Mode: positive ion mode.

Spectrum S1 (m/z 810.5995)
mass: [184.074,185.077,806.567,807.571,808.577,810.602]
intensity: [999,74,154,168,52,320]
Level 3: PC 38:4 | C46H84NO8P | [M+H]+. Sum composition; the individual chains are not resolved. Elutes at 7.7 min.
Assigned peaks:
- 810.602: C46H85NO8P+ (precursor)
- 184.074: C5H15NO4P+

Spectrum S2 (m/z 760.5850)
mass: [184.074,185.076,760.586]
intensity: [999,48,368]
[M+H]+ of PC 34:1, C42H82NO8P (rule-based lipid annotation). Elutes at 7.4 min.
Assigned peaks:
- 760.586: C42H83NO8P+ (precursor)
- 184.074: C5H15NO4P+

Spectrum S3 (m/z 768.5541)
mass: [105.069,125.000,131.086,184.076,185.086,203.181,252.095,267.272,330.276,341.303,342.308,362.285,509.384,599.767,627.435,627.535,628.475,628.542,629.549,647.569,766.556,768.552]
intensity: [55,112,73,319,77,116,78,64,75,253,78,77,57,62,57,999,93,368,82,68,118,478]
Composition C43H79NO8P+; not identified further. Likely class: Glycerophospholipids. Confidence 0.99. Elutes at 7.4 min.
Assigned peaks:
- 768.552: C43H79NO8P+ (precursor)
- 629.549: C41H73O4+
- 628.542: C37H75NO4P+
- 627.535: C41H71O4+
- 627.435: C35H64O7P+
- 341.303: C21H41O3+
- 203.181: C15H23+
- 184.076: C12H10NO+
- 131.086: C10H11+
- 125.000: C2H6O4P+
- 105.069: C8H9+

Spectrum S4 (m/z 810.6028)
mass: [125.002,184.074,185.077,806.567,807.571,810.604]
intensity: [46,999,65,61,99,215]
Level 3: PC 38:4 | C46H84NO8P | [M+H]+. Elutes at 7.7 min.
Assigned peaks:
- 810.604: C46H85NO8P+ (precursor)
- 184.074: C5H15NO4P+

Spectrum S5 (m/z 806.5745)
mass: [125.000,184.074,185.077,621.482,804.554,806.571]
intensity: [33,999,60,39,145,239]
Likely formula C46H80NO8P ([M+H]+, ion C46H81NO8P+). Confidence 0.94. Elutes at 7.7 min.
Assigned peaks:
- 806.571: C46H81NO8P+ (precursor)
- 184.074: C5H15NO4P+

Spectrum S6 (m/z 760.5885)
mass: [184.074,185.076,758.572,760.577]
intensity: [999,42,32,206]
Level 3: PC 34:1 | C42H82NO8P | [M+H]+. Elutes at 7.4 min.
Assigned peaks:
- 760.577: C42H83NO8P+ (precursor)
- 184.074: C5H15NO4P+

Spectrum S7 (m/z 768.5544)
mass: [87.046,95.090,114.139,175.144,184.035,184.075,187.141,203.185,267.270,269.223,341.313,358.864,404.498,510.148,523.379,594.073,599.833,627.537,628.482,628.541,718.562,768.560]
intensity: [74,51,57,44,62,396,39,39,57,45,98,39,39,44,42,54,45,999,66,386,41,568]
Composition C43H79NO8P+; not identified further. Likely class: Glycerophospholipids. Confidence 0.99. Elutes at 7.5 min.
Assigned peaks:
- 768.560: C43H79NO8P+ (precursor)
- 627.537: C41H71O4+
- 523.379: C27H56O7P+
- 267.270: C18H35O+
- 184.075: C12H10NO+

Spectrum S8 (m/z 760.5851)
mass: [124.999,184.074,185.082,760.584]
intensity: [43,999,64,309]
[M+H]+ of PC 34:1, C42H82NO8P (rule-based lipid annotation). Elutes at 7.4 min.
Assigned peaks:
- 760.584: C42H83NO8P+ (precursor)
- 185.082: C9H13O4+
- 184.074: C5H15NO4P+
- 124.999: C2H6O4P+

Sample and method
Sample origin: Mus musculus
Mass spectrometer: maXis
Preparation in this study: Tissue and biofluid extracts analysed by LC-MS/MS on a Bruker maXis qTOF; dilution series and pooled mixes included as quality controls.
Material: serum
Treatment: poly I:C, no Streptococcus
Project: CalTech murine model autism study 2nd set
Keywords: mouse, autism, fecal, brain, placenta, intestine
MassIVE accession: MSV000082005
